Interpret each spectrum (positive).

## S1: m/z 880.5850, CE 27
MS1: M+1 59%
95.0851 38
603.5305 999 C39H71O4+
Annotation: [M+NH4]+ of PI 36:2, C45H83O13P (rule-based lipid annotation). tR 668 s.

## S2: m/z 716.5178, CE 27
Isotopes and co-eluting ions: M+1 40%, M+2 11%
81.0695 37
95.0851 55 C7H11+
109.1006 36
184.0722 65 C5H15NO4P+
239.2354 35
263.2351 37
575.4998 999 C37H67O4+ loss of C2H8NO4P
Annotation: The ion is C39H75NO8P+. Class: Glycerophospholipids. tR 668 s.

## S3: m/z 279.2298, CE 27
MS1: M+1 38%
81.0695 925 C6H9+ loss of C12H22O2
93.0694 108 C7H9+ loss of C11H22O2
95.0850 999 C7H11+ loss of C11H20O2
107.0850 116 C8H11+ loss of C10H20O2
109.1006 378 C8H13+ loss of C10H18O2
121.1005 129 C9H13+ loss of C9H18O2
123.1161 208 C9H15+ loss of C9H16O2
131.0848 96 C10H11+ loss of C8H20O2
135.1160 109 C10H15+ loss of C8H16O2
137.1316 119 C10H17+ loss of C8H14O2
149.0224 208
149.1316 95 C11H17+ loss of C7H14O2
173.1313 120
279.2299 87 precursor
Annotation: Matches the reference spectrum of FA 18:3: C18H30O2, ion [M+H]+. tR 669 s.

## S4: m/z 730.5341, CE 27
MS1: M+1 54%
81.0695 40 C6H9+
95.0851 52 C7H11+
109.1006 44 C8H13+
184.0721 756 C5H15NO4P+
185.0755 72
589.5150 999 C38H69O4+ loss of C2H8NO4P
Annotation: The ion is C40H77NO8P+. Class: Glycerophospholipids. tR 670 s.

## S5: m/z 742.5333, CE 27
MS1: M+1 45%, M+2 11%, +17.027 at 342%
81.0695 37
95.0850 54 C7H11+
109.1006 33
121.1005 33
265.2508 35
601.5149 999 C39H69O4+ loss of C2H8NO4P
Annotation: phosphatidylethanolamine; PE 36:3; C41H76NO8P; [M+H]+. Only the total of carbons and double bonds is known. tR 670 s.

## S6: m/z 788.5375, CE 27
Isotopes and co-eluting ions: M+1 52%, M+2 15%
81.0695 39
86.0960 38
95.0851 67 C7H11+
109.1006 42 C8H13+
123.1161 30
184.0721 820 C5H15NO4P+
185.0756 340
186.0764 345 C8H12NO4+
187.0799 73
263.2350 37
350.2667 32
603.5307 999 C39H71O4+ loss of C3H8NO6P
Annotation: Likely formula C42H78NO10P ([M+H]+, ion C42H79NO10P+). Class: Glycerophospholipids. tR 670 s.

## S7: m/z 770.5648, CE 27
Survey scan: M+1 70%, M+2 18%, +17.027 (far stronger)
86.0960 44 C5H12N+
146.9809 39
184.0721 999 C5H15NO4P+
597.4814 31
629.5374 32
Annotation: Likely formula C43H80NO8P ([M+H]+, ion C43H81NO8P+). Class: Glycerophospholipids. tR 671 s.

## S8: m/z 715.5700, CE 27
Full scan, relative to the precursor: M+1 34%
184.0721 999 C5H15NO4P+
574.4872 47
Annotation: sphingomyelin; SM 35:2;O2; C40H79N2O6P; [M+H]+. tR 671 s.

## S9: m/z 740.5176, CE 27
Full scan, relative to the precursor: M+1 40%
81.0694 60 C6H9+
91.0538 46 C7H7+
95.0850 72 C7H11+
109.1006 38
121.1004 32
123.1160 30
133.1003 451 C10H13+
153.0900 50 C9H13O2+
171.1004 37
263.2350 53 C18H31O+
599.4990 999 C39H67O4+ loss of C2H8NO4P
Annotation: Level 3: PE 36:4 | C41H74NO8P | [M+H]+. tR 671 s.

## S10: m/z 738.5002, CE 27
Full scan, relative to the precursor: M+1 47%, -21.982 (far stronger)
120.9653 367
164.0072 775 C2H8NNaO4P+
335.2555 41
439.2187 47 C21H37NaO6P+
575.4995 428
597.4811 999 C37H66NaO4+ loss of C2H8NO4P
615.4897 34
695.4574 272 C37H69NaO8P+ loss of C2H5N
738.4994 178 precursor
Annotation: Likely formula C39H74NO8P ([M+Na]+, ion C39H74NNaO8P+). tR 671 s.

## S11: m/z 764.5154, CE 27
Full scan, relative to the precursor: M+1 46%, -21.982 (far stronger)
120.9654 367
164.0072 810 C2H8NNaO4P+
439.2181 36
575.4984 31
601.5146 420
623.4966 999 C39H68NaO4+ loss of C2H8NO4P
641.5059 35
721.4729 241 C39H71NaO8P+ loss of C2H5N
764.5085 142 precursor
Annotation: Likely formula C41H76NO8P ([M+Na]+, ion C41H76NNaO8P+). Class: Glycerophospholipids. tR 673 s.

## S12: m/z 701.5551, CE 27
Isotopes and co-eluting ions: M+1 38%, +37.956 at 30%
86.0960 32
184.0721 999 C5H15NO4P+
Annotation: Likely formula C39H77N2O6P ([M+H]+, ion C39H78N2O6P+). Class: Sphingolipids. tR 673 s.

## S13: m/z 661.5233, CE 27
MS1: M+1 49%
121.1003 38 C9H13+
208.2045 392
336.3237 196
502.4944 999 C34H64NO+ loss of C2H10NO5P
520.5050 933 C34H66NO2+ loss of C2H8NO4P
600.4699 51 C34H67NO5P+ loss of C2H7NO
Annotation: Level 3: C36H73N2O6P | [M+H]+ | PE-Cer 14:1;O2/20:0 or isomer. Compound class: ceramide phosphoethanolamine. tR 673 s.

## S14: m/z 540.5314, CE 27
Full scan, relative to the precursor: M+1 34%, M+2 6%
256.2617 219 C16H34NO+
274.2722 8
283.2611 59 C18H35O2+
284.2927 79 C18H38NO+
311.2922 172 C20H39O2+
540.5314 999 precursor
Annotation: The ion is C34H70NO3+. tR 674 s.

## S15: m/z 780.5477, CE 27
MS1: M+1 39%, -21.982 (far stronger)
86.0960 158 C5H12N+
146.9808 637 C2H5NaO4P+
184.0721 105
465.2346 36
575.4996 283
597.4813 999
721.4732 325 C39H71NaO8P+ loss of C3H9N
780.5465 219 precursor
Annotation: Likely formula C42H80NO8P ([M+Na]+, ion C42H80NNaO8P+). tR 674 s.

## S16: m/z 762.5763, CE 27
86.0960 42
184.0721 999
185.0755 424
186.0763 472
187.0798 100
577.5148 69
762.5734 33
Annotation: Unknown. tR 675 s.

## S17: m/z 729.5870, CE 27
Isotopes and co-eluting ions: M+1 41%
184.0720 999 C5H15NO4P+
Annotation: Fragments are those of a sphingomyelin. Mass fits SM 36:2;O2, C41H81N2O6P, as [M+H]+. tR 675 s.

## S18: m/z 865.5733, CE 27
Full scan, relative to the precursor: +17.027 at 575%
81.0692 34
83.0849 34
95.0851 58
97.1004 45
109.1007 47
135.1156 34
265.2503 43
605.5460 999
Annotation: Unknown. tR 675 s.

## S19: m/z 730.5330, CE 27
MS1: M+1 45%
81.0695 41 C6H9+
95.0851 54 C7H11+
109.1006 41 C8H13+
184.0721 96 C5H15NO4P+
263.2352 31
589.5152 999 C38H69O4+ loss of C2H8NO4P
Annotation: The ion is C40H77NO8P+. Class: Glycerophospholipids. tR 676 s.

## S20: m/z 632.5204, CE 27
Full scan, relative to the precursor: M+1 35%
81.0695 153 C6H9+
93.0694 82 C7H9+
95.0851 196 C7H11+
109.1006 154 C8H13+
121.1005 130 C9H13+
123.1161 91 C9H15+
133.1004 80 C10H13+
135.1160 122 C10H15+
149.1316 89 C11H17+
163.1472 74 C12H19+
261.2195 200 C18H29O+
335.2557 938 C21H35O3+
337.2714 999 C21H37O3+
597.4833 286 C39H65O4+ loss of H2O + NH3
Annotation: [M+NH4]+ of DG 18:2_18:3, C39H66O5 (rule-based lipid annotation). tR 676 s.

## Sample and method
Sample origin: Helicoverpa armigera
Instrument: Thermo Fusion Tribrid Orbitrap
Study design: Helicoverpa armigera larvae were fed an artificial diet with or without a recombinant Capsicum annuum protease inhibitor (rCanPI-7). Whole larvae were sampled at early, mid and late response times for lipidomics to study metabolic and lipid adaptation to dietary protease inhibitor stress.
This injection: treatment: artificial diet (control); medium: artificial diet; material: whole larvae; time: mid response (12-24 h); method: positive mode
Data set: Metabolic and Lipidomic Trade-offs in Helicoverpa armigera: Dynamics Under Plant Protease Inhibitor-Induced Stress
